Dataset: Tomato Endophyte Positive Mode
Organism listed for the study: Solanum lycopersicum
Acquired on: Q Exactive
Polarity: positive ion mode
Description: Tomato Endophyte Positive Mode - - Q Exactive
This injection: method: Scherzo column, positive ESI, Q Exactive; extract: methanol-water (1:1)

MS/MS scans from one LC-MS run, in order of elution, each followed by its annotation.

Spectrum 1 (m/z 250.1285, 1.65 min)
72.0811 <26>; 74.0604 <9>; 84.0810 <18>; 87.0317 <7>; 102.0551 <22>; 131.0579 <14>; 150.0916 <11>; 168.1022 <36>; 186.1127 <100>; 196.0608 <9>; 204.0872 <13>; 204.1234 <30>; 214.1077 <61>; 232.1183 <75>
C10H20NO6+; most likely C10H19NO6 as [M+H]+. No structure assigned. Likely class: Carboxylic acids and derivatives. Confidence 0.95.
Chance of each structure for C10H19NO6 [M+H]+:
0.14 CC(C)C(NCC1(O)OCC(O)C1O)C(=O)O (in silico)
0.13 CC(C)C(NCC(=O)C(O)C(O)CO)C(=O)O
0.04 O=C(O)CCCCNCC1(O)OCC(O)C1O
0.69 other
Assigned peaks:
m/z 232.1183 C10H18NO5+ (H2O lost)
m/z 214.1077 C10H16NO4+ (2 H2O lost)
m/z 204.1234 C9H18NO4+ (CH2O2 lost)
m/z 204.0872 C8H14NO5+ (C2H6O lost)
m/z 186.1127 C9H16NO3+ (CH2O2 + H2O lost)
m/z 168.1022 C9H14NO2+ (CH6O4 lost)
m/z 150.0916 C9H12NO+ (CH8O5 lost)
m/z 102.0551 C4H8NO2+ (C6H12O4 lost)
m/z 84.0810 C5H10N+ (C5H10O6 lost)
m/z 74.0604 C3H8NO+ (C7H12O5 lost)
m/z 72.0811 C4H10N+ (C6H10O6 lost)

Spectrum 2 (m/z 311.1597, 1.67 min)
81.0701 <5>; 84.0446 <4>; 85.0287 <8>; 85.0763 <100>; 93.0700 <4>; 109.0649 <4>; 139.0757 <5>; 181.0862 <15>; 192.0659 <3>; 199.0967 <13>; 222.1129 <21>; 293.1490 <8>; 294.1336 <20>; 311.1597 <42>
Tentative composition C15H23N2O5+. Confidence 0.61.
Assigned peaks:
m/z 311.1597 C15H23N2O5+ precursor
m/z 294.1336 C15H20NO5+ (NH3 lost)
m/z 293.1490 C15H21N2O4+ (H2O lost)
m/z 222.1129 C12H16NO3+ (C3H7NO2 lost)
m/z 199.0967 C10H15O4+ (C5H8N2O lost)
m/z 181.0862 C10H13O3+ (C5H10N2O2 lost)
m/z 139.0757 C8H11O2+ (C7H12N2O3 lost)
m/z 85.0763 C4H9N2+
m/z 85.0287 C4H5O2+
m/z 81.0701 C6H9+

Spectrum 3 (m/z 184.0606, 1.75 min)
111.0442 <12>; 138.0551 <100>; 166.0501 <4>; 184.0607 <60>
C8H10NO4+; most likely C8H9NO4 as [M+H]+. No structure assigned. Confidence 0.95.
Assigned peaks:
m/z 184.0607 C8H10NO4+ precursor
m/z 166.0501 C8H8NO3+ (H2O lost)
m/z 138.0551 C7H8NO2+ (CH2O2 lost)
m/z 111.0442 C6H7O2+ (C2H3NO2 lost)

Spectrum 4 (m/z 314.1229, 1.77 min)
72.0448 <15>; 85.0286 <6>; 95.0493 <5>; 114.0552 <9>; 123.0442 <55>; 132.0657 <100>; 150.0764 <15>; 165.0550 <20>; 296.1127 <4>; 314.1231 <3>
Tentative composition C14H20NO7+. Confidence 0.83.
Assigned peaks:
m/z 314.1231 C14H20NO7+ precursor
m/z 296.1127 C14H18NO6+ (H2O lost)
m/z 165.0550 C9H9O3+ (C5H11NO4 lost)
m/z 150.0764 C5H12NO4+ (C9H8O3 lost)
m/z 132.0657 C5H10NO3+ (C9H10O4 lost)
m/z 123.0442 C7H7O2+ (C7H13NO5 lost)
m/z 114.0552 C5H8NO2+
m/z 95.0493 C6H7O+
m/z 85.0286 C4H5O2+
m/z 72.0448 C3H6NO+

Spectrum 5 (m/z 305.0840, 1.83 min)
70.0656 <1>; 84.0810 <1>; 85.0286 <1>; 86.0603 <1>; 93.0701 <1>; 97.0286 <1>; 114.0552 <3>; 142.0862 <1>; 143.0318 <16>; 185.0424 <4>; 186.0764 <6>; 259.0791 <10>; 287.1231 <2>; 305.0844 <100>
C10H18NaO9+; most likely C10H18O9 as [M+Na]+. No structure assigned. Confidence 0.97.
Chance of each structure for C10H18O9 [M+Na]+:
0.13 O=C(O)C(O)CCOC1OC(CO)C(O)C(O)C1O (in silico)
0.04 CC(O)(COC1OC(CO)C(O)C(O)C1O)C(=O)O
0.83 other
Assigned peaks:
m/z 305.0844 C10H18NaO9+ precursor
m/z 259.0791 C9H16NaO7+ (CH2O2 lost)
m/z 185.0424 C6H10NaO5+ (C4H8O4 lost)
m/z 143.0318 C4H8NaO4+ (C6H10O5 lost)
m/z 97.0286 C5H5O2+
m/z 93.0701 C7H9+
m/z 85.0286 C4H5O2+

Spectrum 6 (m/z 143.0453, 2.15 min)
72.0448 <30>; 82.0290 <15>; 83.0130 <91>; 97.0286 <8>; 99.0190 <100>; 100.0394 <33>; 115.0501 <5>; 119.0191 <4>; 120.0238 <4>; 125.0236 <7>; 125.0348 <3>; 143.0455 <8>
Ion formula C5H7N2O3+; adduct and structure open. May be an in-source fragment. Confidence 1.00.
Assigned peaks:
m/z 143.0455 C5H7N2O3+ precursor
m/z 115.0501 C4H7N2O2+ (CO lost)
m/z 100.0394 C4H6NO2+ (HNCO lost)
m/z 99.0190 C3H3N2O2+ (C2H4O lost)
m/z 83.0130 C4H3O2+ (CH4N2O lost)
m/z 82.0290 C4H4NO+ (CH3NO2 lost)
m/z 72.0448 C3H6NO+ (C2HNO2 lost)

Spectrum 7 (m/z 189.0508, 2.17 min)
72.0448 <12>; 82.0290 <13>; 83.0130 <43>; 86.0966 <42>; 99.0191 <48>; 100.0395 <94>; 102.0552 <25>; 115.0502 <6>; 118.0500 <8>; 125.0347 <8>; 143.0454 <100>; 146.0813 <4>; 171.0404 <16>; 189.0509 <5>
C6H9N2O5+; most likely C6H8N2O5 as [M+H]+. No structure assigned. Confidence 0.83.
Chance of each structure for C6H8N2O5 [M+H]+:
0.18 O=C1NC(=O)C(CC(O)C(=O)O)N1 (in silico)
0.82 other
Assigned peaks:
m/z 189.0509 C6H9N2O5+ precursor
m/z 171.0404 C6H7N2O4+ (H2O lost)
m/z 143.0454 C5H7N2O3+ (CH2O2 lost)
m/z 125.0347 C5H5N2O2+ (CH2O2 + H2O lost)
m/z 118.0500 C4H8NO3+ (C2HNO2 lost)
m/z 115.0502 C4H7N2O2+ (C2H2O3 lost)
m/z 102.0552 C4H8NO2+ (C2HNO3 lost)
m/z 100.0395 C4H6NO2+ (C2H3NO3 lost)
m/z 99.0191 C3H3N2O2+ (C3H6O3 lost)
m/z 83.0130 C4H3O2+ (C2H6N2O3 lost)
m/z 82.0290 C4H4NO+ (C2H5NO4 lost)
m/z 72.0448 C3H6NO+ (C3H3NO4 lost)

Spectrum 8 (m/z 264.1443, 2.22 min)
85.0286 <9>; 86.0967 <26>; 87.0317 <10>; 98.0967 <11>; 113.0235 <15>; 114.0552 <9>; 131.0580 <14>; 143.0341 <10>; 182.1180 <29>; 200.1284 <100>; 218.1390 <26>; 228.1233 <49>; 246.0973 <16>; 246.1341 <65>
C11H22NO6+; most likely C11H21NO6 as [M+H]+. No structure assigned. Likely class: Carboxylic acids and derivatives. Confidence 0.95.
Chance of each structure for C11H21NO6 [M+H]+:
0.42 CC(C)CC(NCC(=O)C(O)C(O)CO)C(=O)O
0.06 CC(C)CC(NCC1(O)OCC(O)C1O)C(=O)O (in silico)
0.04 CCC(C)C(NCC(=O)C(O)C(O)CO)C(=O)O
0.48 other
Assigned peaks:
m/z 246.1341 C11H20NO5+ (H2O lost)
m/z 228.1233 C11H18NO4+ (2 H2O lost)
m/z 218.1390 C10H20NO4+ (CH2O2 lost)
m/z 200.1284 C10H18NO3+ (CH2O2 + H2O lost)
m/z 182.1180 C10H16NO2+ (CH6O4 lost)
m/z 143.0341 C6H7O4+ (C5H15NO2 lost)
m/z 114.0552 C5H8NO2+ (C6H14O4 lost)
m/z 113.0235 C5H5O3+ (C6H17NO3 lost)
m/z 98.0967 C6H12N+ (C5H10O6 lost)
m/z 86.0967 C5H12N+ (C6H10O6 lost)
m/z 85.0286 C4H5O2+ (C7H17NO4 lost)

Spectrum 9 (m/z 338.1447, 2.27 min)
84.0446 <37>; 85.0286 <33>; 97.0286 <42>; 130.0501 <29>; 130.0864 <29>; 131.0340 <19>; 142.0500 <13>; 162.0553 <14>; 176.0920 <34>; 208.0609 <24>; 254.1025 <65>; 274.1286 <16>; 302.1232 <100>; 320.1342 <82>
C13H24NO9+; most likely C13H23NO9 as [M+H]+. No structure assigned. Confidence 0.99.
Chance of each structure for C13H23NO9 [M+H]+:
0.15 CCOC(=O)CCC(NCC(=O)C(O)C(O)C(O)CO)C(=O)O (in silico)
0.85 other
Assigned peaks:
m/z 320.1342 C13H22NO8+ (H2O lost)
m/z 302.1232 C13H20NO7+ (2 H2O lost)
m/z 274.1286 C12H20NO6+ (CH2O2 + H2O lost)
m/z 254.1025 C12H16NO5+ (CH8O4 lost)
m/z 208.0609 C10H10NO4+ (C3H14O5 lost)
m/z 176.0920 C7H14NO4+ (C6H10O5 lost)
m/z 162.0553 C9H8NO2+ (C4H16O7 lost)
m/z 142.0500 C6H8NO3+ (C7H16O6 lost)
m/z 131.0340 C5H7O4+
m/z 130.0864 C6H12NO2+
m/z 130.0501 C5H8NO3+
m/z 97.0286 C5H5O2+
m/z 85.0286 C4H5O2+
m/z 84.0446 C4H6NO+

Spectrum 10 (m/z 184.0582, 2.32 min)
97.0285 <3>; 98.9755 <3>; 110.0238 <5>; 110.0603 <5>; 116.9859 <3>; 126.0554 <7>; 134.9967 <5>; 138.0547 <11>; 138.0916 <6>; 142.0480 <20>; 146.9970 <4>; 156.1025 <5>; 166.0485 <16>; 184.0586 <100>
C6H11NNaO4+; most likely C6H11NO4 as [M+Na]+. No structure assigned. Confidence 0.97.
Assigned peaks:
m/z 184.0586 C6H11NNaO4+ precursor
m/z 166.0485 C6H9NNaO3+ (H2O lost)
m/z 142.0480 C4H9NNaO3+ (C2H2O lost)
m/z 126.0554 C6H8NO2+ (H3NaO2 lost)
m/z 110.0603 C6H8NO+ (H3NaO3 lost)
m/z 110.0238 C5H4NO2+ (CH7NaO2 lost)
m/z 97.0285 C5H5O2+ (CH6NNaO2 lost)

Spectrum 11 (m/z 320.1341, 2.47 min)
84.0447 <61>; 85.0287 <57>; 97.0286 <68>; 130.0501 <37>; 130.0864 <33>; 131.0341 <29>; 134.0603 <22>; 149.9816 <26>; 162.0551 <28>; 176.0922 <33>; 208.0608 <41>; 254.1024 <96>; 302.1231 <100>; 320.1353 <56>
Ion formula C13H22NO8+; adduct and structure open. Confidence 0.99.
Assigned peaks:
m/z 320.1353 C13H22NO8+ precursor
m/z 302.1231 C13H20NO7+ (H2O lost)
m/z 254.1024 C12H16NO5+ (CH6O3 lost)
m/z 208.0608 C10H10NO4+ (C3H12O4 lost)
m/z 176.0922 C7H14NO4+ (C6H8O4 lost)
m/z 162.0551 C9H8NO2+ (C4H14O6 lost)
m/z 134.0603 C8H8NO+ (C5H14O7 lost)
m/z 131.0341 C5H7O4+ (C8H15NO4 lost)
m/z 130.0864 C6H12NO2+ (C7H10O6 lost)
m/z 130.0501 C5H8NO3+ (C8H14O5 lost)
m/z 97.0286 C5H5O2+
m/z 85.0287 C4H5O2+
m/z 84.0447 C4H6NO+

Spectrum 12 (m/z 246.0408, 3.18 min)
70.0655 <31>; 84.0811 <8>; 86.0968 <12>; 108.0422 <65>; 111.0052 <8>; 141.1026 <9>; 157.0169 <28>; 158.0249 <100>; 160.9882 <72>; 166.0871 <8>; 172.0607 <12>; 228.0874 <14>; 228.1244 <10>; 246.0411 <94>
C7H13NNaO5S+; most likely C7H13NO5S as [M+Na]+. No structure assigned. Confidence 0.99.
Assigned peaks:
m/z 246.0411 C7H13NNaO5S+ precursor
m/z 172.0607 C7H10NO4+ (H3NaOS lost)
m/z 160.9882 C3H6NaO4S+ (C4H7NO lost)
m/z 158.0249 C4H9NNaO2S+ (C3H4O3 lost)
m/z 157.0169 C3H9O5S+ (C4H4NNa lost)
m/z 111.0052 C3H4NaO3+ (C4H9NO2S lost)
m/z 108.0422 C4H7NNaO+ (C3H6O4S lost)
m/z 86.0968 C5H12N+ (C2HNaO5S lost)
m/z 84.0811 C5H10N+ (C2H3NaO5S lost)
m/z 70.0655 C4H8N+ (C3H5NaO5S lost)

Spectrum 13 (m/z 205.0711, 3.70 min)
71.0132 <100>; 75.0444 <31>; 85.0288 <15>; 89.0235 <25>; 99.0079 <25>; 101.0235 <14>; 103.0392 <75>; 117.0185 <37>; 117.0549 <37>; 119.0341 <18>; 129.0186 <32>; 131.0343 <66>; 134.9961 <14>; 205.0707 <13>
Ion formula C8H13O6+; adduct and structure open. Confidence 1.00.
Assigned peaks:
m/z 205.0707 C8H13O6+ precursor
m/z 131.0343 C5H7O4+ (C3H6O2 lost)
m/z 129.0186 C5H5O4+ (C3H8O2 lost)
m/z 119.0341 C4H7O4+ (C4H6O2 lost)
m/z 117.0549 C5H9O3+ (C3H4O3 lost)
m/z 117.0185 C4H5O4+ (C4H8O2 lost)
m/z 103.0392 C4H7O3+ (C4H6O3 lost)
m/z 101.0235 C4H5O3+ (C4H8O3 lost)
m/z 99.0079 C4H3O3+ (C4H10O3 lost)
m/z 89.0235 C3H5O3+ (C5H8O3 lost)
m/z 85.0288 C4H5O2+ (C4H8O4 lost)
m/z 75.0444 C3H7O2+ (C5H6O4 lost)
m/z 71.0132 C3H3O2+ (C5H10O4 lost)

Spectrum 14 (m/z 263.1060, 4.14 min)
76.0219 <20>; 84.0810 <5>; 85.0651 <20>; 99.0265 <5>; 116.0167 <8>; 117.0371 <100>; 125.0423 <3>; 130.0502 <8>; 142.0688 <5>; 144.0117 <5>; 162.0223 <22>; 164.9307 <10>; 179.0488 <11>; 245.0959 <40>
C10H19N2O4S+; most likely C10H18N2O4S as [M+H]+. No structure assigned. Likely class: Carboxylic acids and derivatives. Confidence 0.96.
Assigned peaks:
m/z 245.0959 C10H17N2O3S+ (H2O lost)
m/z 179.0488 C5H11N2O3S+ (C5H8O lost)
m/z 162.0223 C5H8NO3S+ (C5H11NO lost)
m/z 144.0117 C5H6NO2S+ (C5H13NO2 lost)
m/z 142.0688 C7H12NS+ (C3H7NO4 lost)
m/z 130.0502 C5H8NO3+ (C5H11NOS lost)
m/z 117.0371 C5H9OS+ (C5H10N2O3 lost)
m/z 116.0167 C4H6NOS+ (C6H13NO3 lost)
m/z 99.0265 C5H7S+ (C5H12N2O4 lost)
m/z 85.0651 C5H9O+ (C5H10N2O3S lost)
m/z 84.0810 C5H10N+ (C5H9NO4S lost)
m/z 76.0219 C2H6NS+ (C8H13NO4 lost)

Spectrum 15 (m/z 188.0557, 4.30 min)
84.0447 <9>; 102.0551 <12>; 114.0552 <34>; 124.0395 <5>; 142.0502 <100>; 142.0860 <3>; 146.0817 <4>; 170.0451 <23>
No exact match. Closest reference: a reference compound, O=C(O)CCCC(C(=O)O)N1CC(O)CC1C(=O)O ([M+H]+ 276.1078), shifted by -88.0524 (-C4H8O2). That gives C7H9NO5 ([M+H]+). The scaffold is a hypothesis.
Assigned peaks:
m/z 170.0451 C7H8NO4+ (H2O lost)
m/z 142.0502 C6H8NO3+ (CH2O2 lost)
m/z 124.0395 C6H6NO2+ (CH2O2 + H2O lost)
m/z 114.0552 C5H8NO2+ (C2H2O3 lost)

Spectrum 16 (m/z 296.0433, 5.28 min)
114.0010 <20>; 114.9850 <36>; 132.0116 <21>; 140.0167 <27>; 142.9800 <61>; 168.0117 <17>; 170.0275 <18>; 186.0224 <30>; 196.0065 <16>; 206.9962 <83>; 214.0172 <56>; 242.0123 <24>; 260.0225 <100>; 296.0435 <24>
C9H14NO8S+; most likely C9H13NO8S as [M+H]+. No structure assigned. Confidence 0.83.
Chance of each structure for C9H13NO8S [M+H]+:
0.21 NC(CSC(C(=O)O)C(CC(=O)O)C(=O)O)C(=O)O (in silico)
0.79 other
Assigned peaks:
m/z 296.0435 C9H14NO8S+ precursor
m/z 260.0225 C9H10NO6S+ (2 H2O lost)
m/z 242.0123 C9H8NO5S+ (3 H2O lost)
m/z 214.0172 C8H8NO4S+ (CH6O4 lost)
m/z 206.9962 C6H7O6S+ (C3H7NO2 lost)
m/z 196.0065 C8H6NO3S+ (CH8O5 lost)
m/z 186.0224 C7H8NO3S+ (C2H6O5 lost)
m/z 170.0275 C7H8NO2S+ (C2H6O6 lost)
m/z 168.0117 C7H6NO2S+ (C2H8O6 lost)
m/z 142.9800 C5H3O3S+ (C4H11NO5 lost)
m/z 140.0167 C6H6NOS+ (C3H8O7 lost)
m/z 132.0116 C4H6NO2S+ (C5H8O6 lost)
m/z 114.9850 C4H3O2S+ (C5H11NO6 lost)
m/z 114.0010 C4H4NOS+ (C5H10O7 lost)

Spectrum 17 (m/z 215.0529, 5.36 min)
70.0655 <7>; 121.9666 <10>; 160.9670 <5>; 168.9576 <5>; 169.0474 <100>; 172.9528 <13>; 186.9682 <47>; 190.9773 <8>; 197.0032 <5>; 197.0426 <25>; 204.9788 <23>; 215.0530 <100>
C7H12NaO6+; most likely C7H12O6 as [M+Na]+. No structure assigned. Confidence 0.98.
Assigned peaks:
m/z 215.0530 C7H12NaO6+ precursor
m/z 197.0426 C7H10NaO5+ (H2O lost)
m/z 169.0474 C6H10NaO4+ (CH2O2 lost)

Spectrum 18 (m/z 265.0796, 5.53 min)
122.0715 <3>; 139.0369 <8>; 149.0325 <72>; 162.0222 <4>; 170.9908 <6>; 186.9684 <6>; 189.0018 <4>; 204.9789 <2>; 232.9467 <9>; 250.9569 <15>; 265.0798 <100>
C10H14N2NaO5+; most likely C10H14N2O5 as [M+Na]+. No structure assigned. Confidence 0.99.
Chance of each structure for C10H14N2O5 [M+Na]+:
0.17 Thymidine, Cc1cn(C2CC(O)C(CO)O2)c(=O)[nH]c1=O
0.83 other
Assigned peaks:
m/z 265.0798 C10H14N2NaO5+ precursor
m/z 149.0325 C5H6N2NaO2+ (C5H8O3 lost)
m/z 139.0369 C5H8NaO3+ (C5H6N2O2 lost)

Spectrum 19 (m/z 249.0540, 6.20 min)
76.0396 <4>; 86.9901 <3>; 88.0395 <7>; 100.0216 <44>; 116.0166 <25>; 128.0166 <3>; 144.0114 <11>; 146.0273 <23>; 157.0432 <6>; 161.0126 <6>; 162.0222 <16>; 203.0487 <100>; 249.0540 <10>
C8H13N2O5S+; most likely C8H12N2O5S as [M+H]+. No structure assigned. Confidence 0.99.
Chance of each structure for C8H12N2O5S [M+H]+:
0.17 CC1(C(=O)O)NC(C(=O)NCC(=O)O)CS1 (in silico)
0.03 O=C(O)CNC(=O)C1CSCC(C(=O)O)N1 (in silico)
0.80 other
Assigned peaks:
m/z 249.0540 C8H13N2O5S+ precursor
m/z 203.0487 C7H11N2O3S+ (CH2O2 lost)
m/z 162.0222 C5H8NO3S+ (C3H5NO2 lost)
m/z 157.0432 C6H9N2OS+ (C2H4O4 lost)
m/z 146.0273 C5H8NO2S+ (C3H5NO3 lost)
m/z 144.0114 C5H6NO2S+ (C3H7NO3 lost)
m/z 116.0166 C4H6NOS+ (C4H7NO4 lost)
m/z 100.0216 C4H6NS+ (C4H7NO5 lost)
m/z 88.0395 C3H6NO2+ (C5H7NO3S lost)
m/z 76.0396 C2H6NO2+ (C6H7NO3S lost)

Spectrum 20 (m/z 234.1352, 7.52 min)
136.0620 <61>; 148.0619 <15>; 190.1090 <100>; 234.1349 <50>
C11H16N5O+; most likely C11H15N5O as [M+H]+. No structure assigned. Confidence 0.96.
Assigned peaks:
m/z 234.1349 C11H16N5O+ precursor
m/z 190.1090 C9H12N5+ (C2H4O lost)
m/z 148.0619 C6H6N5+ (C5H10O lost)
m/z 136.0620 C5H6N5+ (C6H10O lost)

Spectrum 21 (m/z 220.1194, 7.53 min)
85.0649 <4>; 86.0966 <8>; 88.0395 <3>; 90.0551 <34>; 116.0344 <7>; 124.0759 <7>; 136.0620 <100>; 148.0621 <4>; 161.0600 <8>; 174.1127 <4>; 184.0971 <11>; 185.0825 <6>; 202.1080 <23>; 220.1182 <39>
Zeatin, CC(=CCNc1nc[nH]c2ncnc1-2)CO; C10H13N5O, [M+H]+. No standard was run. Confidence 0.91.
Chance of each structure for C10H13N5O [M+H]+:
0.91 Zeatin, CC(=CCNc1nc[nH]c2ncnc1-2)CO
0.09 other
Assigned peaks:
m/z 220.1182 C10H14N5O+ precursor
m/z 202.1080 C10H12N5+ (H2O lost)
m/z 185.0825 C10H9N4+ (H2O + NH3 lost)
m/z 136.0620 C5H6N5+ protonated adenine
m/z 124.0759 C7H10NO+ (C3H4N4 lost)

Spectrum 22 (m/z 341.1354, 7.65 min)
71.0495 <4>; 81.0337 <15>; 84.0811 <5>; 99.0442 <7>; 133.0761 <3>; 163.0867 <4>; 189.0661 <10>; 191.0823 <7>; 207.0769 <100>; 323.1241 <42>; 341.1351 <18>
C15H21N2O7+; most likely C15H20N2O7 as [M+H]+. No structure assigned. Confidence 0.97.
Assigned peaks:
m/z 341.1351 C15H21N2O7+ precursor
m/z 323.1241 C15H19N2O6+ (H2O lost)
m/z 207.0769 C10H11N2O3+ (C5H10O4 lost)
m/z 191.0823 C10H11N2O2+ (C5H10O5 lost)
m/z 189.0661 C10H9N2O2+ (C5H12O5 lost)
m/z 99.0442 C5H7O2+
m/z 84.0811 C5H10N+
m/z 81.0337 C5H5O+
m/z 71.0495 C4H7O+

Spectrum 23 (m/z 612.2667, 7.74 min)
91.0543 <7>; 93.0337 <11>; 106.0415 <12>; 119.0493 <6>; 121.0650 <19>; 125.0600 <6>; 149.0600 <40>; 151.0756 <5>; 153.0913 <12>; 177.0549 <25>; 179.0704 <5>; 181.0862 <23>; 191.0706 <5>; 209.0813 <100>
C29H42NO13+; most likely C29H38O13 as [M+NH4]+. No structure assigned. Confidence 0.99.
Assigned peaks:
m/z 209.0813 C11H13O4+
m/z 191.0706 C11H11O3+
m/z 181.0862 C10H13O3+
m/z 179.0704 C10H11O3+
m/z 177.0549 C10H9O3+
m/z 153.0913 C9H13O2+
m/z 151.0756 C9H11O2+
m/z 149.0600 C9H9O2+
m/z 125.0600 C7H9O2+
m/z 121.0650 C8H9O+
m/z 119.0493 C8H7O+
m/z 106.0415 C7H6O+•
m/z 93.0337 C6H5O+
m/z 91.0543 C7H7+

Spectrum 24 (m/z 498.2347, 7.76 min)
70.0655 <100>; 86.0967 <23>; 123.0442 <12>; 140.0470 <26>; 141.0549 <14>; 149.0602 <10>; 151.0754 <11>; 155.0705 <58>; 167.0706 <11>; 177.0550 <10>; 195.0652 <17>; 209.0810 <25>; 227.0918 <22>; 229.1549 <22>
Ion formula C24H36NO10+; adduct and structure open. Confidence 0.99.
Assigned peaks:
m/z 227.0918 C11H15O5+
m/z 209.0810 C11H13O4+
m/z 195.0652 C10H11O4+
m/z 177.0550 C10H9O3+
m/z 167.0706 C9H11O3+
m/z 155.0705 C8H11O3+
m/z 151.0754 C9H11O2+
m/z 149.0602 C9H9O2+
m/z 141.0549 C7H9O3+
m/z 140.0470 C7H8O3+•
m/z 123.0442 C7H7O2+

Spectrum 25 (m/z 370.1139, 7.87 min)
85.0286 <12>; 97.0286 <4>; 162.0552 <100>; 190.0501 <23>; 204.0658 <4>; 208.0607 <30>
Ion formula C16H20NO9+; adduct and structure open. Confidence 1.00.
Assigned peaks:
m/z 208.0607 C10H10NO4+ (C6H10O5 lost)
m/z 190.0501 C10H8NO3+ (C6H12O6 lost)
m/z 162.0552 C9H8NO2+
m/z 85.0286 C4H5O2+

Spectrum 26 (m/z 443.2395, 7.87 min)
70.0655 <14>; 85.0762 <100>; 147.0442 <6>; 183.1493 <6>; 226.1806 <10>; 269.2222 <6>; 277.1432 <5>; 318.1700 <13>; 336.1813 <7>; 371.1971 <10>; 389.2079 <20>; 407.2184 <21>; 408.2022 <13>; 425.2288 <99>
Level 4: C21H34N2O8 | [M+H]+.
Assigned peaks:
m/z 425.2288 C21H33N2O7+ (H2O lost)
m/z 408.2022 C21H30NO7+ (H2O + NH3 lost)
m/z 407.2184 C21H31N2O6+ (2 H2O lost)
m/z 389.2079 C21H29N2O5+ (3 H2O lost)
m/z 371.1971 C21H27N2O4+ (H8O4 lost)
m/z 336.1813 C18H26NO5+ (C3H9NO3 lost)
m/z 318.1700 C18H24NO4+ (C3H11NO4 lost)
m/z 277.1432 C16H21O4+ (C5H14N2O4 lost)
m/z 269.2222 C15H29N2O2+ (C6H6O6 lost)
m/z 226.1806 C13H24NO2+
m/z 183.1493 C10H19N2O+
m/z 147.0442 C9H7O2+
m/z 85.0762 C4H9N2+
m/z 70.0655 C4H8N+

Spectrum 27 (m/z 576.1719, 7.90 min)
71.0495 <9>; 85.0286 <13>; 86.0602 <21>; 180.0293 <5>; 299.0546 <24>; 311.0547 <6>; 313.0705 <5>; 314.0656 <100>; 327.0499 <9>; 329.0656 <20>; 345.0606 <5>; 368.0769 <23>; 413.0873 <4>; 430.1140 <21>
Ion formula C27H30NO13+; adduct and structure open. This ion alone may not settle the call. Confidence 0.94.
Assigned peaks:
m/z 430.1140 C21H20NO9+ (C6H10O4 lost)
m/z 413.0873 C21H17O9+ (C6H13NO4 lost)
m/z 368.0769 C19H14NO7+
m/z 345.0606 C17H13O8+
m/z 329.0656 C17H13O7+
m/z 327.0499 C17H11O7+
m/z 314.0656 C16H12NO6+
m/z 313.0705 C17H13O6+
m/z 311.0547 C17H11O6+
m/z 299.0546 C16H11O6+
m/z 180.0293 C8H6NO4+
m/z 86.0602 C4H8NO+
m/z 85.0286 C4H5O2+
m/z 71.0495 C4H7O+

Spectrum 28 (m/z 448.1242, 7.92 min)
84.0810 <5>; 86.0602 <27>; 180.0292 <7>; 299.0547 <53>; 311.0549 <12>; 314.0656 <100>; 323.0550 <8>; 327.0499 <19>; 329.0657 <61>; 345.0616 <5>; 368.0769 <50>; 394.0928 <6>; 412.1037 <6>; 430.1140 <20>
Ion formula C21H22NO10+; adduct and structure open. Confidence 1.00.
Assigned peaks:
m/z 430.1140 C21H20NO9+ (H2O lost)
m/z 412.1037 C21H18NO8+ (2 H2O lost)
m/z 394.0928 C21H16NO7+ (3 H2O lost)
m/z 368.0769 C19H14NO7+ (C2H8O3 lost)
m/z 345.0616 C17H13O8+ (C4H9NO2 lost)
m/z 329.0657 C17H13O7+ (C4H9NO3 lost)
m/z 327.0499 C17H11O7+ (C4H11NO3 lost)
m/z 323.0550 C18H11O6+ (C3H11NO4 lost)
m/z 314.0656 C16H12NO6+ (C5H10O4 lost)
m/z 311.0549 C17H11O6+ (C4H11NO4 lost)
m/z 299.0547 C16H11O6+ (C5H11NO4 lost)
m/z 180.0292 C8H6NO4+
m/z 86.0602 C4H8NO+
m/z 84.0810 C5H10N+

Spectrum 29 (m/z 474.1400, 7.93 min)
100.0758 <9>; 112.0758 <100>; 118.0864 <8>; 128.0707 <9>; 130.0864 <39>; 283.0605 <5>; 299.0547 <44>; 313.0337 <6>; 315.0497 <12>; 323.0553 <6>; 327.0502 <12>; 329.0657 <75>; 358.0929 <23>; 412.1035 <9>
Ion formula C23H24NO10+; adduct and structure open. Confidence 0.96.
Assigned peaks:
m/z 412.1035 C21H18NO8+ (C2H6O2 lost)
m/z 358.0929 C18H16NO7+ (C5H8O3 lost)
m/z 329.0657 C17H13O7+ (C6H11NO3 lost)
m/z 327.0502 C17H11O7+ (C6H13NO3 lost)
m/z 323.0553 C18H11O6+ (C5H13NO4 lost)
m/z 315.0497 C16H11O7+ (C7H13NO3 lost)
m/z 313.0337 C16H9O7+ (C7H15NO3 lost)
m/z 299.0547 C16H11O6+ (C7H13NO4 lost)
m/z 283.0605 C16H11O5+ (C7H13NO5 lost)
m/z 130.0864 C6H12NO2+
m/z 128.0707 C6H10NO2+
m/z 118.0864 C5H12NO2+
m/z 112.0758 C6H10NO+
m/z 100.0758 C5H10NO+

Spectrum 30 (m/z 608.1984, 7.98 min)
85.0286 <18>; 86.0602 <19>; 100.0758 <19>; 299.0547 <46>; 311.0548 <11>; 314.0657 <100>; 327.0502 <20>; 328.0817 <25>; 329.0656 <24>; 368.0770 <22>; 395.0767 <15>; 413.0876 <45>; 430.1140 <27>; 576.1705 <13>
C28H34NO14+; most likely C28H33NO14 as [M+H]+. No structure assigned. Confidence 0.93.
Assigned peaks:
m/z 576.1705 C27H30NO13+ (CH4O lost)
m/z 430.1140 C21H20NO9+ (C7H14O5 lost)
m/z 413.0876 C21H17O9+ (C7H17NO5 lost)
m/z 368.0770 C19H14NO7+
m/z 329.0656 C17H13O7+
m/z 328.0817 C17H14NO6+
m/z 327.0502 C17H11O7+
m/z 314.0657 C16H12NO6+
m/z 311.0548 C17H11O6+
m/z 299.0547 C16H11O6+
m/z 100.0758 C5H10NO+
m/z 86.0602 C4H8NO+
m/z 85.0286 C4H5O2+

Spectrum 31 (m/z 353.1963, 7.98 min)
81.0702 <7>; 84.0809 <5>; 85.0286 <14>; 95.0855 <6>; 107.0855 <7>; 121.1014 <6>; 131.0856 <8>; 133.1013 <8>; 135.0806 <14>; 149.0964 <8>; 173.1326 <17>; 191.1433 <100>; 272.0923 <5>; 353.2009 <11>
Ion formula C19H29O6+; adduct and structure open. Confidence 0.99.
Assigned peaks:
m/z 191.1433 C13H19O+ (C6H10O5 lost)
m/z 173.1326 C13H17+ (C6H12O6 lost)
m/z 149.0964 C10H13O+
m/z 135.0806 C9H11O+
m/z 133.1013 C10H13+
m/z 131.0856 C10H11+
m/z 121.1014 C9H13+
m/z 107.0855 C8H11+
m/z 95.0855 C7H11+
m/z 85.0286 C4H5O2+
m/z 81.0702 C6H9+

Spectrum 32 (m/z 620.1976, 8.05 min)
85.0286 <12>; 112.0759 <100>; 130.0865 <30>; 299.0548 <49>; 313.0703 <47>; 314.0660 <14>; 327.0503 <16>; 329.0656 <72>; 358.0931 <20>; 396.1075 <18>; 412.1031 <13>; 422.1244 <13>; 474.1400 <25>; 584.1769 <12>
C29H34NO14+; most likely C29H33NO14 as [M+H]+. No structure assigned. Confidence 0.91.
Assigned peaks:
m/z 584.1769 C29H30NO12+ (2 H2O lost)
m/z 474.1400 C23H24NO10+ (C6H10O4 lost)
m/z 422.1244 C23H20NO7+ (C6H14O7 lost)
m/z 412.1031 C21H18NO8+
m/z 396.1075 C21H18NO7+
m/z 358.0931 C18H16NO7+
m/z 329.0656 C17H13O7+
m/z 327.0503 C17H11O7+
m/z 314.0660 C16H12NO6+
m/z 313.0703 C17H13O6+
m/z 299.0548 C16H11O6+
m/z 130.0865 C6H12NO2+
m/z 112.0759 C6H10NO+
m/z 85.0286 C4H5O2+

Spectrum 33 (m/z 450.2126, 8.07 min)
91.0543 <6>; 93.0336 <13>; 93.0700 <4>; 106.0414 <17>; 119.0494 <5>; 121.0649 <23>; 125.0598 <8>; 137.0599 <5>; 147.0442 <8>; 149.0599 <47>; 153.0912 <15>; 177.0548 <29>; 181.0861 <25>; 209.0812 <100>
C23H32NO8+; most likely C23H28O8 as [M+NH4]+. No structure assigned. Confidence 0.96.
Assigned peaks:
m/z 209.0812 C11H13O4+
m/z 181.0861 C10H13O3+
m/z 177.0548 C10H9O3+
m/z 153.0912 C9H13O2+
m/z 149.0599 C9H9O2+
m/z 147.0442 C9H7O2+
m/z 137.0599 C8H9O2+
m/z 125.0598 C7H9O2+
m/z 121.0649 C8H9O+
m/z 119.0494 C8H7O+
m/z 106.0414 C7H6O+•
m/z 93.0700 C7H9+
m/z 93.0336 C6H5O+
m/z 91.0543 C7H7+
